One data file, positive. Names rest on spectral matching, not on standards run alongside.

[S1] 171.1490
5-25%:
55.0549 [C4H7+]
25-100%:
72.0450 [C3H6NO+] 83.0860 [C6H11+] 89.0714 [C3H9N2O+] 171.1491 [C9H19N2O+ precursor]
Call: Ion C9H19N2O+, likely [M+H]+ of C9H18N2O; structure open. Retention 4 s.
Chance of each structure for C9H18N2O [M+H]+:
- 3-Cyclohexyl-1,1-dimethylurea, CN(C)C(=O)NC1CCCCC1: 28%
- not listed: 72%

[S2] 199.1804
5-25%:
72.0449 [C3H6NO+] 83.0860 [C6H11+] 199.1803 [C11H23N2O+ precursor]
25-100%:
74.0970 [C4H12N+] 100.0760 [C5H10NO+]
Call: Ion C11H23N2O+, likely [M+H]+ of C11H22N2O; structure open. Class: Organic carbonic acids and derivatives. Retention 5 s.
Chance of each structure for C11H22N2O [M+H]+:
- 3-cyclohexyl-1,1-diethylurea, CCN(CC)C(=O)NC1CCCCC1: 20%
- not listed: 80%

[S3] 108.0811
0-5%:
67.0549 [C5H7+]
5-25%:
79.0547 [C6H7+] 80.0580 91.0546 [C7H7+]
25-100%:
81.0704 [C6H9+] 108.0811 [C7H10N+ precursor]
Call: Composition C7H10N+; not identified further. Retention 5 s.

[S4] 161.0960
5-25%:
88.0220 91.0543 [C7H7+] 93.0371 105.0702 [C8H9+] 119.0856 [C9H11+] 133.1011 [C10H13+]
25-100%:
133.0649 [C9H9O+] 161.0962 [C11H13O+ precursor]
Call: Composition C11H13O+; not identified further. Retention 5 s.

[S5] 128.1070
0-5%:
60.0127 90.1009
5-25%:
55.0549 [C4H7+] 57.0706 [C4H9+] 69.0705 [C5H9+] 83.0859 [C6H11+]
25-100%:
58.0294 [C2H4NO+] 72.0814 [C4H10N+] 128.1071 [C7H14NO+ precursor]
Call: Composition C7H14NO+; not identified further. Retention 6 s.

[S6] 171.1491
5-25%:
55.0549 [C4H7+] 83.0860 [C6H11+]
25-100%:
72.0450 [C3H6NO+] 89.0714 [C3H9N2O+] 171.1491 [C9H19N2O+ precursor]
Call: Ion C9H19N2O+, likely [M+H]+ of C9H18N2O; structure open. Retention 9 s.
Chance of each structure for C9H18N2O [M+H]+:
- 3-Cyclohexyl-1,1-dimethylurea, CN(C)C(=O)NC1CCCCC1: 28%
- not listed: 72%

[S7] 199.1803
5-25%:
72.0449 [C3H6NO+] 83.0858 [C6H11+] 199.1805 [C11H23N2O+ precursor]
25-100%:
74.0970 [C4H12N+] 100.0760 [C5H10NO+]
Call: Ion C11H23N2O+, likely [M+H]+ of C11H22N2O; structure open. Class: Organic carbonic acids and derivatives. Retention 10 s.
Chance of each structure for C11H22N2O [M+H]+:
- 3-cyclohexyl-1,1-diethylurea, CCN(CC)C(=O)NC1CCCCC1: 20%
- not listed: 80%

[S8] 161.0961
5-25%:
88.0219 91.0545 [C7H7+] 93.0369 105.0705 [C8H9+] 119.0856 [C9H11+] 133.1010 [C10H13+]
25-100%:
133.0648 [C9H9O+] 161.0958 [C11H13O+ precursor]
Call: Composition C11H13O+; not identified further. Retention 12 s.

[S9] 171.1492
5-25%:
55.0549 [C4H7+] 83.0861 [C6H11+]
25-100%:
72.0450 [C3H6NO+] 89.0714 [C3H9N2O+] 171.1492 [C9H19N2O+ precursor]
Call: Ion C9H19N2O+, likely [M+H]+ of C9H18N2O; structure open. Retention 15 s.
Chance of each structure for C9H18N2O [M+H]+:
- 3-Cyclohexyl-1,1-dimethylurea, CN(C)C(=O)NC1CCCCC1: 28%
- not listed: 72%

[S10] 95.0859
0-5%:
54.0345 65.0391 [C5H5+]
5-25%:
53.0392 [C4H5+] 68.0500 93.0702
25-100%:
55.0549 [C4H7+] 67.0548 [C5H7+] 95.0859 [C7H11+ precursor]
Call: Composition C7H11+; not identified further. Retention 15 s.

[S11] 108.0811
5-25%:
79.0548 [C6H7+] 80.0581 91.0545 [C7H7+] 92.0579 93.0576
25-100%:
81.0704 [C6H9+] 108.0811 [C7H10N+ precursor]
Call: Composition C7H10N+; not identified further. Retention 16 s.

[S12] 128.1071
5-25%:
55.0549 [C4H7+] 57.0705 [C4H9+] 60.0450 [C2H6NO+] 69.0704 [C5H9+] 70.9583 83.0860 [C6H11+] 88.9688
25-100%:
58.0293 [C2H4NO+] 72.0814 [C4H10N+] 128.1071 [C7H14NO+ precursor]
Call: Composition C7H14NO+; not identified further. Retention 21 s.

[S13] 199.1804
0-5%:
72.0449 [C3H6NO+]
5-25%:
83.0861 [C6H11+] 199.1806 [C11H23N2O+ precursor]
25-100%:
74.0970 [C4H12N+] 100.0760 [C5H10NO+]
Call: Ion C11H23N2O+, likely [M+H]+ of C11H22N2O; structure open. Class: Organic carbonic acids and derivatives. Retention 23 s.
Chance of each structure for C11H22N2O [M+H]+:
- 3-cyclohexyl-1,1-diethylurea, CCN(CC)C(=O)NC1CCCCC1: 20%
- not listed: 80%

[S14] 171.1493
5-25%:
55.0549 [C4H7+] 83.0861 [C6H11+]
25-100%:
72.0450 [C3H6NO+] 89.0714 [C3H9N2O+] 171.1492 [C9H19N2O+ precursor]
Call: Ion C9H19N2O+, likely [M+H]+ of C9H18N2O; structure open. Retention 26 s.
Chance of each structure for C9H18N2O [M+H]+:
- 3-Cyclohexyl-1,1-dimethylurea, CN(C)C(=O)NC1CCCCC1: 28%
- not listed: 72%

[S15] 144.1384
5-25%:
55.9350 57.0706 [C4H9+] 65.9131 97.0078 144.1381 [C8H18NO+ precursor]
25-100%:
70.0658 [C4H8N+] 88.0762 [C4H10NO+]
Call: Ion C8H18NO+, likely [M+H]+ of C8H17NO; structure open. Retention 27 s.

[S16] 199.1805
5-25%:
72.0450 [C3H6NO+] 83.0859 [C6H11+] 199.1804 [C11H23N2O+ precursor]
25-100%:
74.0970 [C4H12N+] 100.0761 [C5H10NO+]
Call: Ion C11H23N2O+, likely [M+H]+ of C11H22N2O; structure open. Class: Organic carbonic acids and derivatives. Retention 29 s.
Chance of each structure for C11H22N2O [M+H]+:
- 3-cyclohexyl-1,1-diethylurea, CCN(CC)C(=O)NC1CCCCC1: 20%
- not listed: 80%

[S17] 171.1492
5-25%:
55.0549 [C4H7+] 83.0860 [C6H11+]
25-100%:
72.0450 [C3H6NO+] 89.0714 [C3H9N2O+] 171.1492 [C9H19N2O+ precursor]
Call: Ion C9H19N2O+, likely [M+H]+ of C9H18N2O; structure open. Retention 31 s.
Chance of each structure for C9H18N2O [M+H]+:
- 3-Cyclohexyl-1,1-dimethylurea, CN(C)C(=O)NC1CCCCC1: 28%
- not listed: 72%

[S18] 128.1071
5-25%:
55.0549 [C4H7+] 60.0449 [C2H6NO+] 69.0703 [C5H9+] 70.9584 82.0654 [C5H8N+] 83.0863 [C6H11+] 88.9690
25-100%:
58.0294 [C2H4NO+] 72.0814 [C4H10N+] 128.1072 [C7H14NO+ precursor]
Call: Composition C7H14NO+; not identified further. Retention 32 s.

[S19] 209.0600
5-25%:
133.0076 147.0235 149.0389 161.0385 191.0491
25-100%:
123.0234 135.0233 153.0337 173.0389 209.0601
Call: Formula only (level 4): ion C14H9O2+; adduct uncertain. Retention 33 s.

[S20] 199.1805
5-25%:
72.0450 [C3H6NO+] 83.0861 [C6H11+] 199.1805 [C11H23N2O+ precursor]
25-100%:
74.0970 [C4H12N+] 100.0761 [C5H10NO+]
Call: Ion C11H23N2O+, likely [M+H]+ of C11H22N2O; structure open. Class: Organic carbonic acids and derivatives. Retention 34 s.
Chance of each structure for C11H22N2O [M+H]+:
- 3-cyclohexyl-1,1-diethylurea, CCN(CC)C(=O)NC1CCCCC1: 20%
- not listed: 80%

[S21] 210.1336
0-5%:
57.0342 [C3H5O+] 192.1230 [C8H18NO4+]
5-25%:
70.0657 [C4H8N+] 118.0864 [C5H12NO2+]
25-100%:
88.0762 [C4H10NO+] 106.0865 [C4H12NO2+] 210.1335 [C8H20NO5+ precursor]
Call: Composition C8H20NO5+; not identified further. Class: Organonitrogen compounds. Retention 35 s.

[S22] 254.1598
5-25%:
57.0342 [C3H5O+] 70.0657 [C4H8N+] 101.0602 [C5H9O2+] 162.1124 [C7H16NO3+] 195.1127
25-100%:
88.0762 [C4H10NO+] 106.0865 [C4H12NO2+] 118.0864 [C5H12NO2+] 150.1125 [C6H16NO3+] 254.1599 [C10H24NO6+ precursor]
Call: Composition C10H24NO6+; not identified further. Retention 39 s.

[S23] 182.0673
0-5%:
154.0723 [C5H8N5O+]
5-25%:
60.0563 86.0354 97.0400 [C4H5N2O+] 182.0672 [C6H8N5O2+ precursor]
25-100%:
140.0454 [C5H6N3O2+] 141.0294
Call: Ion C6H8N5O2+, likely [M+H]+ of C6H7N5O2; structure open. Retention 40 s.
Chance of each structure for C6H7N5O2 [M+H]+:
- NC1=NC(=O)C2NC=NC2C(=O)N1: 12%
- 4-hydroxy-2-imino-1,4a,8,8a-tetrahydropteridin-7-one, NC1=NC2NC(=O)C=NC2C(=O)N1: 11%
- NC(N)=NC(=O)c1c[nH]c(=O)cn1 (in silico): 6%
- 2-amino-4a,5,7,8-tetrahydropteridine-4,6-dione, NC1=NC(=O)C2NC(=O)CNC2=N1: 5%
- not listed: 66%

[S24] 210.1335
0-5%:
57.0342 [C3H5O+] 192.1229 [C8H18NO4+]
5-25%:
70.0657 [C4H8N+] 118.0864 [C5H12NO2+]
25-100%:
88.0761 [C4H10NO+] 106.0865 [C4H12NO2+] 210.1334 [C8H20NO5+ precursor]
Call: Composition C8H20NO5+; not identified further. Class: Organonitrogen compounds. Retention 40 s.

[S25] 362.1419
0-5%:
142.9476 152.0688 [C6H11NNaO2+] 225.7624 264.0094 302.1204 314.1206 [C12H21NNaO7+]
5-25%:
200.0894 [C7H15NNaO4+] 203.0526 [C6H12NaO6+]
25-100%:
362.1417 [C13H25NNaO9+ precursor]
Call: Ion C13H25NNaO9+, likely [M+Na]+ of C13H25NO9; structure open. Retention 44 s.

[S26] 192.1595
0-5%:
81.0704 [C6H9+]
5-25%:
59.0498 [C3H7O+] 114.0916 [C6H12NO+] 116.1072 [C6H14NO+]
25-100%:
98.0968 [C6H12N+] 156.1383 [C9H18NO+] 174.1489 [C9H20NO2+] 192.1594 [C9H22NO3+ precursor]
Call: Putatively Triisopropanolamine (C9H21NO3, [M+H]+): CC(O)CN(CC(C)O)CC(C)O. Retention 45 s.

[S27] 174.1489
0-5%:
70.0657 [C4H8N+] 81.0705 [C6H9+] 114.0916 [C6H12NO+] 132.0807 138.1278 [C9H16N+]
5-25%:
59.0498 [C3H7O+] 116.1072 [C6H14NO+] 156.1383 [C9H18NO+]
25-100%:
98.0968 [C6H12N+] 174.1486 [C9H20NO2+ precursor]
Call: Composition C9H20NO2+; not identified further. Retention 46 s.
Chance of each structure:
- Triisopropanolamine, CC(O)CN(CC(C)O)CC(C)O as [M+H-H2O]+: 30%
- 1-(2,6-dimethylmorpholin-4-yl)propan-2-ol, CC(O)CN1CC(C)OC(C)C1 as [M+H]+: 14%
- not listed: 56%

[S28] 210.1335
0-5%:
57.0341 [C3H5O+] 192.1228 [C8H18NO4+]
5-25%:
70.0657 [C4H8N+] 118.0864 [C5H12NO2+]
25-100%:
88.0761 [C4H10NO+] 106.0865 [C4H12NO2+] 210.1333 [C8H20NO5+ precursor]
Call: Composition C8H20NO5+; not identified further. Class: Organonitrogen compounds. Retention 46 s.

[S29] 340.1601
5-25%:
74.0606 [C3H8NO+] 97.0288 [C5H5O2+] 104.0710 [C4H10NO2+] 112.0759 [C6H10NO+] 127.0390 [C6H7O3+] 142.0864 [C7H12NO2+]
25-100%:
85.0289 [C4H5O2+] 86.0604 [C4H8NO+] 160.0967 [C7H14NO3+] 178.1072 [C7H16NO4+]
Call: Composition C13H26NO9+; not identified further. Retention 49 s.

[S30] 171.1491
5-25%:
55.0549 [C4H7+] 98.9845
25-100%:
72.0450 [C3H6NO+] 83.0860 [C6H11+] 89.0714 [C3H9N2O+] 171.1492 [C9H19N2O+ precursor]
Call: Ion C9H19N2O+, likely [M+H]+ of C9H18N2O; structure open. Retention 50 s.
Chance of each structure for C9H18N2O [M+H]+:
- 3-Cyclohexyl-1,1-dimethylurea, CN(C)C(=O)NC1CCCCC1: 28%
- not listed: 72%

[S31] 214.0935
5-25%:
86.0354 90.0554 [C3H8NO2+] 125.0460 [C4H5N4O+] 141.0648 153.0410 [C5H5N4O2+] 182.0674 [C6H8N5O2+] 187.9163 205.9280
25-100%:
154.0723 [C5H8N5O+] 214.0932 [C7H12N5O3+ precursor]
Call: Ion C7H12N5O3+, likely [M+H]+ of C7H11N5O3; structure open. Class: Carboxylic acids and derivatives. Retention 50 s.
Chance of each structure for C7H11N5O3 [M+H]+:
- COC(=O)CNc1nc(N)[nH]c(=O)c1N (in silico): 18%
- not listed: 82%

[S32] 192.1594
0-5%:
81.0704 [C6H9+] 114.0916 [C6H12NO+]
5-25%:
59.0498 [C3H7O+] 116.1071 [C6H14NO+]
25-100%:
98.0968 [C6H12N+] 156.1383 [C9H18NO+] 174.1488 [C9H20NO2+] 192.1593 [C9H22NO3+ precursor]
Call: [M+H]+ of Triisopropanolamine (C9H21NO3); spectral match. C(C(C)O)N(CC(C)O)CC(C)O Stereochemistry is not determined. Retention 50 s.

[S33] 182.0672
5-25%:
60.0563 86.0354 97.0400 [C4H5N2O+] 121.0514 [C5H5N4+] 136.0758 159.0130
25-100%:
140.0454 [C5H6N3O2+] 141.0294 154.0723 [C5H8N5O+] 182.0671 [C6H8N5O2+ precursor]
Call: Ion C6H8N5O2+, likely [M+H]+ of C6H7N5O2; structure open. Retention 51 s.
Chance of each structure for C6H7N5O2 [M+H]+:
- NC1=NC(=O)C2NC=NC2C(=O)N1: 12%
- 4-hydroxy-2-imino-1,4a,8,8a-tetrahydropteridin-7-one, NC1=NC2NC(=O)C=NC2C(=O)N1: 11%
- NC(N)=NC(=O)c1c[nH]c(=O)cn1 (in silico): 6%
- 2-amino-4a,5,7,8-tetrahydropteridine-4,6-dione, NC1=NC(=O)C2NC(=O)CNC2=N1: 5%
- not listed: 66%

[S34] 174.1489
0-5%:
57.0343 [C3H5O+] 59.0498 [C3H7O+] 114.0913 [C6H12NO+] 138.1273 [C9H16N+] 159.1039
5-25%:
98.0968 [C6H12N+] 116.1072 [C6H14NO+] 132.0806
25-100%:
156.1383 [C9H18NO+] 174.1486 [C9H20NO2+ precursor]
Call: Composition C9H20NO2+; not identified further. Retention 51 s.
Chance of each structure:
- Triisopropanolamine, CC(O)CN(CC(C)O)CC(C)O as [M+H-H2O]+: 30%
- 1-(2,5-dimethylmorpholin-4-yl)propan-2-ol, CC(O)CN1CC(C)OCC1C as [M+H]+: 5%
- not listed: 65%

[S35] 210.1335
0-5%:
57.0341 [C3H5O+] 192.1230 [C8H18NO4+]
5-25%:
70.0657 [C4H8N+] 118.0864 [C5H12NO2+]
25-100%:
88.0761 [C4H10NO+] 106.0865 [C4H12NO2+] 210.1334 [C8H20NO5+ precursor]
Call: Composition C8H20NO5+; not identified further. Class: Organonitrogen compounds. Retention 51 s.

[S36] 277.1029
5-25%:
56.0502 [C3H6N+] 58.0658 [C3H8N+] 88.0398 [C3H6NO2+] 241.0816 [C10H13N2O5+]
25-100%:
84.0449 [C4H6NO+] 102.0553 [C4H8NO2+] 102.0917 [C5H12NO+] 130.0499 [C5H8NO3+] 148.0605 [C5H10NO4+] 148.0968 [C6H14NO3+]
Call: Ion C10H17N2O7+, likely [M+H]+ of C10H16N2O7; structure open. Class: Carboxylic acids and derivatives. Retention 52 s.
Chance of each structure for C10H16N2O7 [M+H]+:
- Glu-glu, NC(CCC(=O)O)C(=O)NC(CCC(=O)O)C(=O)O: 61%
- .gamma.-Glutamyl-L-glutamic Acid, NC(CCC(=O)NC(CCC(=O)O)C(=O)O)C(=O)O: 7%
- not listed: 32%

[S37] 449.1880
0-5%:
171.2083
5-25%:
82.0655 [C5H8N+] 84.0449 [C4H6NO+] 102.0550 [C4H8NO2+] 130.0500 [C5H8NO3+] 173.0920 [C7H13N2O3+] 191.1019 [C7H15N2O4+]
25-100%:
128.0707 [C6H10NO2+]
Call: Ion C17H29N4O10+, likely [M+H]+ of C17H28N4O10; structure open. Class: Carboxylic acids and derivatives. Retention 52 s.
Chance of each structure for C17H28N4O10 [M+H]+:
- NC(CCCC(NC(=O)CCC(NC(=O)C(N)CCC(=O)O)C(=O)O)C(=O)O)C(=O)O (in silico): 11%
- NC(CCCC(NC(=O)CCC(NC(=O)CCC(N)C(=O)O)C(=O)O)C(=O)O)C(=O)O (in silico): 7%
- not listed: 82%

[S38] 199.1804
5-25%:
72.0449 [C3H6NO+] 83.0860 [C6H11+] 86.0353 141.1071 181.1381 199.1802 [C11H23N2O+ precursor]
25-100%:
74.0970 [C4H12N+] 100.0760 [C5H10NO+]
Call: Ion C11H23N2O+, likely [M+H]+ of C11H22N2O; structure open. Class: Organic carbonic acids and derivatives. Retention 54 s.
Chance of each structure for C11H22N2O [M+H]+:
- 3-cyclohexyl-1,1-diethylurea, CCN(CC)C(=O)NC1CCCCC1: 20%
- not listed: 80%

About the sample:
Organism or sample type: Synechococcus elongatus
Instrument: Q Exactive HF
Preparation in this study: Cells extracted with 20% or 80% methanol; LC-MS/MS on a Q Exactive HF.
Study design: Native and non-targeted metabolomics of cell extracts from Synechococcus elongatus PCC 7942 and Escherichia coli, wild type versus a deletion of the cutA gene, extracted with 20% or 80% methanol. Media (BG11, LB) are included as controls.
Extract: 20% methanol
Genotype: wild type
Strain: PCC 7942
Study: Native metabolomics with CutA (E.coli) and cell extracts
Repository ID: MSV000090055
